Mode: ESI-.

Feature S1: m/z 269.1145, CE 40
70.029 | 51 (C3H4NO-) / 82.029 | 32 (C4H4NO-) / 110.023 | 29 (C5H4NO2-) / 110.061 | 26 (C6H8NO-) / 112.039 | 40 (C5H6NO2-) /
114.091 | 23 (C6H12NO-) / 116.071 | 444 (C5H10NO2-) / 126.055 | 54 (C6H8NO2-) / 154.051 | 44 (C7H8NO3-) / 168.102 | 55 (C9H14NO2-) /
197.128 | 231 (C10H17N2O2- (loss of C2O3)) / 221.239 | 37 / 225.122 | 40 (C11H17N2O3- (loss of CO2)) / 269.114 | 999 (C12H17N2O5- (precursor))
Result: C12H17N2O5-; most likely C12H18N2O5 as [M-H]-. No structure assigned. It comes off at 2.5 min.

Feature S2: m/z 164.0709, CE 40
72.008 | 319 (C2H2NO2- (loss of C7H8)) / 83.990 | 58 / 91.054 | 49 (C7H7- (loss of C2H3NO2)) / 103.054 | 48 (C8H7- (loss of CH3NO2)) / 147.044 | 999 (C9H7O2- (loss of NH3)) /
164.070 | 756 (C9H10NO2- (precursor))
Result: Ion formula C9H10NO2-; adduct and structure open. It comes off at 2.5 min.

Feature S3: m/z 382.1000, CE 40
71.013 | 56 (C3H3O2-) / 115.002 | 129 (C4H3O4- from *C(CC(=O)O)C(=O)O) / 134.046 | 999 / 162.077 | 73 / 206.067 | 283 (C8H8N5O2-) /
250.061 | 43 / 266.091 | 57 / 382.096 | 480 (C14H16N5O8- (precursor))
Result: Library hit: S-N6-succinyladenosine; C14H17N5O8; [M-H]-; O=C(O)CC(Nc1ncnc2c1ncn2C1OC(CO)C(O)C1O)C(=O)O. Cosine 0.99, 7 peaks. It comes off at 2.5 min.

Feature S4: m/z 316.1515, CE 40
74.024 | 776 (C2H4NO2-) / 86.023 | 129 (C3H4NO2-) / 87.055 | 167 (C3H7N2O-) / 88.039 | 265 (C3H6NO2-) / 100.932 | 129 /
112.938 | 114 / 115.088 | 132 (C5H11N2O-) / 116.071 | 826 (C5H10NO2-) / 128.034 | 627 (C5H6NO3-) / 129.101 | 265 (C6H13N2O-) /
130.086 | 681 (C6H12NO2-) / 141.065 | 316 (C6H9N2O2-) / 143.118 | 379 (C7H15N2O-) / 171.151 | 508 / 180.102 | 137 (C10H14NO2-) /
186.123 | 119 (C8H16N3O2-) / 187.109 | 197 (C8H15N2O3-) / 197.128 | 172 (C10H17N2O2-) / 216.139 | 411 / 223.108 | 269 (C11H15N2O3- (loss of C2H7NO3)) /
228.176 | 132 / 254.148 | 173 (C12H20N3O3- (loss of CH2O3)) / 272.164 | 191 / 281.114 | 314 (C13H17N2O5- (loss of H2O + NH3)) / 286.178 | 138 /
298.140 | 999 (C13H20N3O5- (loss of H2O))
Result: C13H22N3O6-; most likely C13H23N3O6 as [M-H]-. No structure assigned. It comes off at 2.5 min.
Candidates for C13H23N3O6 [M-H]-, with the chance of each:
  Gly-Glu-Leu, CC(C)CC(NC(=O)C(CCC(=O)O)NC(=O)CN)C(=O)O, p=0.07
  Gly-Glu-Ile, CCC(C)C(NC(=O)C(CCC(=O)O)NC(=O)CN)C(=O)O, p=0.07
  other, p=0.86

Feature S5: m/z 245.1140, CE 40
71.013 | 43 (C3H3O2-) / 74.024 | 58 (C2H4NO2-) / 78.958 | 73 / 79.956 | 33 / 80.964 | 185 /
82.960 | 62 / 98.024 | 84 (C4H4NO2-) / 109.017 | 51 / 113.035 | 106 (C4H5N2O2-) / 116.070 | 751 (C5H10NO2-) /
128.034 | 53 (C5H6NO3-) / 129.102 | 999 (C6H13N2O-) / 129.123 | 58 / 130.086 | 698 (C6H12NO2-) / 140.072 | 110 (C7H10NO2-) /
141.102 | 78 (C7H13N2O-) / 156.103 | 55 / 166.087 | 33 / 171.114 | 71 (C8H15N2O2- (loss of C2H2O3)) / 183.087 | 60 /
183.118 | 78 / 201.088 | 79 / 210.078 | 106 / 215.103 | 725 (C9H15N2O4- (loss of CH2O)) / 227.103 | 486 (C10H15N2O4- (loss of H2O)) /
245.113 | 494 (C10H17N2O5- (precursor))
Result: C10H17N2O5-; most likely C10H18N2O5 as [M-H]-. No structure assigned. Likely class: Carboxylic acids and derivatives. It comes off at 2.6 min.
Candidates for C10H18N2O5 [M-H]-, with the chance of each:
  CC(=O)NC(CO)C(=O)NC(C(=O)O)C(C)C (in silico), p=0.19
  other, p=0.81

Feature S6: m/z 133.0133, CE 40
71.013 | 567 (C3H3O2- (loss of CH2O3)) / 72.992 | 121 (C2HO3- (loss of C2H4O2)) / 87.008 | 53 (C3H3O3- (loss of CH2O2)) / 89.023 | 101 (C3H5O3- (loss of CO2)) / 100.932 | 126 /
115.003 | 999 (C4H3O4- (loss of H2O)) / 115.920 | 621 / 133.013 | 466 (C4H5O5- (precursor))
Result: Ion formula C4H5O5-; adduct and structure open. It comes off at 2.5 min.

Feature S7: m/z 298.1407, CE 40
80.964 | 65 / 82.029 | 61 (C4H4NO-) / 88.039 | 839 (C3H6NO2-) / 96.007 | 28 / 101.906 | 29 /
114.056 | 33 / 122.096 | 50 (C8H12N-) / 127.050 | 81 (C5H7N2O2-) / 143.118 | 48 (C7H15N2O-) / 155.084 | 42 (C12H11-) /
166.086 | 102 (C9H12NO2-) / 183.110 | 29 / 209.092 | 350 (C10H13N2O3- (loss of C3H7NO2)) / 215.771 | 54 / 215.818 | 78 /
254.154 | 47 / 281.114 | 37 (C13H17N2O5- (loss of NH3)) / 298.140 | 999 (C13H20N3O5- (precursor))
Result: Ion formula C13H20N3O5-; adduct and structure open. It comes off at 2.5 min.

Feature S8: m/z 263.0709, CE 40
80.964 | 999 (HO3S-) / 181.097 | 181 (C9H13N2O2- (loss of H2O3S)) / 263.070 | 509 (C9H15N2O5S- (precursor))
Result: C9H15N2O5S-; most likely C9H16N2O5S as [M-H]-. No structure assigned. It comes off at 2.5 min.

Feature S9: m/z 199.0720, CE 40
78.958 | 37 / 82.029 | 171 (C4H4NO-) / 84.044 | 33 (C4H6NO-) / 88.039 | 140 (C3H6NO2-) / 96.969 | 77 /
99.055 | 157 (C4H7N2O-) / 112.039 | 26 / 112.075 | 23 / 113.035 | 23 / 116.927 | 23 /
126.042 | 35 / 127.050 | 185 (C5H7N2O2- (loss of C3H4O2)) / 127.087 | 30 (C6H11N2O- (loss of C2O3)) / 155.082 | 671 (C7H11N2O2- (loss of CO2)) / 155.112 | 29 /
181.006 | 29 / 199.072 | 999 (C8H11N2O4- (precursor))
Result: Ion formula C8H11N2O4-; adduct and structure open. Likely class: Carboxylic acids and derivatives. It comes off at 2.5 min.

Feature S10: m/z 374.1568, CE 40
84.044 | 34 / 88.039 | 36 / 96.008 | 101 (C4H2NO2-) / 101.071 | 277 (C4H9N2O-) / 109.016 | 679 /
109.039 | 70 (C5H5N2O-) / 127.050 | 382 (C5H7N2O2-) / 128.034 | 90 (C5H6NO3-) / 130.086 | 120 (C6H12NO2-) / 134.047 | 42 /
138.055 | 58 (C7H8NO2-) / 140.107 | 55 (C8H14NO-) / 145.061 | 999 (C5H9N2O3-) / 155.081 | 42 (C7H11N2O2-) / 166.086 | 67 (C9H12NO2-) /
199.071 | 81 (C8H11N2O4-) / 210.076 | 461 (C10H12NO4-) / 214.237 | 73 / 243.063 | 175 / 356.146 | 475 (C15H22N3O7- (loss of H2O)) /
374.158 | 260 (C15H24N3O8- (precursor))
Result: Ion formula C15H24N3O8-; adduct and structure open. It comes off at 2.5 min.

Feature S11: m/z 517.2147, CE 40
82.029 | 41 (C4H4NO-) / 102.055 | 92 (C4H8NO2-) / 127.050 | 64 (C5H7N2O2-) / 128.034 | 999 (C5H6NO3-) / 146.045 | 165 (C5H8NO4-) /
180.102 | 45 (C10H14NO2-) / 213.087 | 41 (C9H13N2O4-) / 239.067 | 34 / 241.119 | 56 (C11H17N2O4-) / 257.078 | 52 /
388.172 | 83 / 499.204 | 146 (C21H31N4O10- (loss of H2O)) / 517.214 | 502 (C21H33N4O11- (precursor))
Result: C21H33N4O11-; most likely C21H34N4O11 as [M-H]-. No structure assigned. Likely class: Polypeptides. It comes off at 2.5 min.

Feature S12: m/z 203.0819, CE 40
72.008 | 159 (C2H2NO2-) / 74.024 | 319 (C2H4NO2- glycinate) / 79.956 | 32 / 116.049 | 804 (C8H6N- from *c1c[nH]c2ccccc12) / 130.066 | 34 (C9H8N- from *Cc1c[nH]c2ccccc12) /
141.055 | 38 / 142.065 | 250 (C10H8N- (loss of CH3NO2)) / 159.092 | 202 (C10H11N2- (loss of CO2)) / 185.044 | 41 / 186.056 | 45 (C11H8NO2- (loss of NH3)) /
203.082 | 999 (C11H11N2O2- (precursor))
Result: Level 2: Tryptophan | C11H12N2O2 | [M-H]- | NC(Cc1c[nH]c2ccccc12)C(=O)O. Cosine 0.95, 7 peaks. It comes off at 2.5 min.

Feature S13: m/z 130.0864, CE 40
84.080 | 7 (C5H10N- (loss of CH2O2)) / 86.060 | 9 (C4H8NO- (loss of C2H4O)) / 88.039 | 43 (C3H6NO2- (loss of C3H6)) / 130.086 | 999 (C6H12NO2- (precursor))
Result: Ion formula C6H12NO2-; adduct and structure open. It comes off at 2.5 min.

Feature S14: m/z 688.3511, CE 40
70.028 | 82 (C3H4NO-) / 96.008 | 615 (C4H2NO2-) / 98.023 | 107 (C4H4NO2-) / 109.016 | 448 / 113.034 | 62 (C4H5N2O2-) /
114.018 | 122 (C4H4NO3-) / 115.087 | 69 (C5H11N2O-) / 127.050 | 64 (C5H7N2O2-) / 128.034 | 61 (C5H6NO3-) / 129.102 | 155 (C6H13N2O-) /
137.071 | 133 / 145.097 | 267 (C6H13N2O2-) / 154.098 | 312 / 155.117 | 195 (C8H15N2O-) / 181.097 | 198 /
186.123 | 79 (C8H16N3O2-) / 199.107 | 80 / 225.087 | 509 / 243.097 | 120 / 267.182 | 999 /
285.193 | 526 / 329.217 | 60 / 382.209 | 198 / 426.235 | 434 / 444.253 | 59 /
542.243 | 68 / 670.340 | 457 (C38H45FN5O5- (loss of H2O)) / 688.344 | 236 (C38H47FN5O6- (precursor))
Result: Formula C38H48FN5O6 ([M-H]-), rings plus double bonds: 17. No structure assigned. It comes off at 2.5 min.

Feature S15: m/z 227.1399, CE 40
59.013 | 188 (C2H3O2-) / 71.013 | 265 (C3H3O2-) / 82.029 | 58 (C4H4NO-) / 82.065 | 65 (C5H8N-) / 111.019 | 114 (C4H3N2O2-) /
111.055 | 47 (C5H7N2O-) / 112.025 | 103 / 112.043 | 45 / 112.076 | 55 (C6H10NO-) / 113.034 | 105 (C4H5N2O2-) /
114.055 | 396 (C5H8NO2-) / 115.086 | 118 (C5H11N2O-) / 124.027 | 265 / 125.071 | 131 (C6H9N2O-) / 126.057 | 58 /
127.086 | 42 (C6H11N2O-) / 139.086 | 60 (C7H11N2O- (loss of C4H8O2)) / 140.055 | 140 / 140.107 | 135 (C8H14NO- (loss of C3H5NO2)) / 141.066 | 90 (C6H9N2O2- (loss of C5H10O)) /
154.073 | 198 / 155.081 | 505 (C7H11N2O2- (loss of C4H8O)) / 166.086 | 44 (C9H12NO2- (loss of C2H7NO)) / 167.081 | 598 (C8H11N2O2- (loss of C3H8O)) / 183.113 | 999 (C9H15N2O2- (loss of C2H4O)) /
183.147 | 57 (C10H19N2O- (loss of CO2)) / 209.091 | 75 / 227.143 | 646
Result: Ion formula C11H19N2O3-; adduct and structure open. It comes off at 2.5 min.

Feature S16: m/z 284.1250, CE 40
58.029 | 25 (C2H4NO-) / 70.028 | 26 (C3H4NO-) / 74.024 | 615 (C2H4NO2-) / 80.963 | 48 / 82.029 | 145 (C4H4NO-) /
94.028 | 24 / 112.025 | 45 (CH6NO5-) / 112.040 | 36 (C5H6NO2-) / 113.034 | 50 (C4H5N2O2-) / 114.055 | 117 (C5H8NO2-) /
122.096 | 42 (C8H12N-) / 127.049 | 32 (C5H7N2O2-) / 128.033 | 24 / 129.102 | 82 (C6H13N2O-) / 130.085 | 38 (C6H12NO2-) /
139.086 | 157 (C7H11N2O-) / 141.066 | 254 (C6H9N2O2-) / 155.080 | 27 (C7H11N2O2-) / 165.103 | 123 (C9H13N2O-) / 166.086 | 130 (C9H12NO2-) /
169.095 | 37 / 197.078 | 43 / 209.093 | 362 (C10H13N2O3- (loss of C2H5NO2)) / 222.124 | 95 (C11H16N3O2- (loss of CH2O3)) / 223.022 | 21 /
240.133 | 175 (C11H18N3O3- (loss of CO2)) / 267.096 | 64 (C12H15N2O5- (loss of NH3)) / 284.122 | 999 (C12H18N3O5- (precursor))
Result: C12H18N3O5-; most likely C12H19N3O5 as [M-H]-. No structure assigned. It comes off at 2.6 min.
Candidates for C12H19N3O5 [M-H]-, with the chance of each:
  CC(C)C(NC(=O)C1CCC(=O)N1)C(=O)NCC(=O)O (in silico), p=0.20
  other, p=0.80

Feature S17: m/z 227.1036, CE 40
59.013 | 75 (C2H3O2-) / 71.013 | 111 (C3H3O2-) / 80.964 | 16 / 82.029 | 20 (C4H4NO-) / 82.065 | 29 (C5H8N-) /
111.019 | 47 (C4H3N2O2-) / 111.055 | 18 (C5H7N2O-) / 112.025 | 36 / 112.075 | 21 (C6H10NO-) / 113.035 | 41 (C4H5N2O2-) /
114.055 | 171 (C5H8NO2-) / 115.086 | 45 (C5H11N2O-) / 124.027 | 111 / 125.071 | 54 (C6H9N2O-) / 126.057 | 21 /
139.087 | 26 (C7H11N2O- (loss of C3H4O3)) / 140.056 | 54 / 140.107 | 53 (C8H14NO- (loss of C2HNO3)) / 141.066 | 37 (C6H9N2O2- (loss of C4H6O2)) / 154.074 | 80 /
155.082 | 215 (C7H11N2O2- (loss of C3H4O2)) / 166.086 | 21 (C9H12NO2- (loss of CH3NO2)) / 167.082 | 238 (C8H11N2O2- (loss of C2H4O2)) / 183.113 | 407 (C9H15N2O2- (loss of CO2)) / 183.147 | 23 /
209.092 | 32 (C10H13N2O3- (loss of H2O)) / 210.076 | 17 (C10H12NO4- (loss of NH3)) / 227.103 | 999 (C10H15N2O4- (precursor))
Result: Ion formula C10H15N2O4-; adduct and structure open. Likely class: Carboxylic acids and derivatives. Possibly formed in the source. It comes off at 2.5 min.

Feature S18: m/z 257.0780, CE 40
59.013 | 47 (C2H3O2-) / 80.964 | 305 / 82.029 | 187 (C4H4NO-) / 84.044 | 97 (C4H6NO-) / 85.028 | 40 (C4H5O2-) /
102.055 | 56 (C4H8NO2-) / 109.076 | 41 (C6H9N2-) / 110.023 | 39 / 113.023 | 94 (C5H5O3-) / 113.072 | 59 (C5H9N2O-) /
117.145 | 30 / 125.023 | 93 (C6H5O3-) / 127.051 | 171 (C5H7N2O2-) / 128.034 | 999 (C5H6NO3-) / 169.067 | 32 /
169.096 | 154 (C8H13N2O2- (loss of C2O4)) / 195.077 | 58 (C9H11N2O3- (loss of CH2O3)) / 197.043 | 47 (C9H9O5- (loss of CH4N2O)) / 213.087 | 110 (C9H13N2O4- (loss of CO2)) / 225.004 | 47 /
239.067 | 497 (C10H11N2O5- (loss of H2O)) / 257.077 | 635 (C10H13N2O6- (precursor))
Result: Ion formula C10H13N2O6-; adduct and structure open. Likely class: Carboxylic acids and derivatives. It comes off at 2.5 min.

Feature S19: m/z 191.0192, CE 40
57.033 | 58 (C3H5O-) / 85.028 | 258 (C4H5O2-) / 87.008 | 423 (C3H3O3-) / 111.008 | 999 (C5H3O3- (loss of CH4O4)) / 129.018 | 63 (C5H5O4- (loss of CH2O3)) /
191.019 | 207 (C6H7O7- (precursor))
Result: Level 2: Citric acid | C6H8O7 | [M-H]- | O=C(O)CC(O)(CC(=O)O)C(=O)O. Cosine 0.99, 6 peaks. It comes off at 2.5 min.

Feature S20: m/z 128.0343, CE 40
82.029 | 20 (C4H4NO- (loss of CH2O2)) / 84.044 | 12 (C4H6NO- (loss of CO2)) / 128.034 | 999 (C5H6NO3- (precursor))
Result: Ion formula C5H6NO3-; adduct and structure open. Likely class: Carboxylic acids and derivatives. It comes off at 2.5 min.

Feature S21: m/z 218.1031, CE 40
71.013 | 108 (C3H3O2-) / 71.049 | 135 (C4H7O- from *C(C)(C)CO) / 88.039 | 999 (C3H6NO2-) / 96.044 | 56 / 99.044 | 41 (C5H7O2-) /
140.035 | 51 / 146.081 | 519 (C6H12NO3- from *NC(=O)C(O)C(C)(C)CO) / 174.056 | 69 / 218.102 | 483 (C9H16NO5- (precursor))
Result: Level 2: pantothenic acid | C9H17NO5 | [M-H]- | CC(C)(CO)C(O)C(=O)NCCC(=O)O. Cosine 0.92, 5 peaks. It comes off at 2.5 min.

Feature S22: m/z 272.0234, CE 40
80.964 | 999 (HO3S-) / 114.055 | 37 / 144.044 | 81 (C9H6NO-) / 146.061 | 47 (C9H8NO-) / 190.050 | 139 (C10H8NO3- (loss of H2O3S)) /
192.033 | 34 / 272.027 | 250
Result: Ion C10H10NO6S-; neutral C10H11NO6S, RDBE 6; structure open. It comes off at 2.6 min.
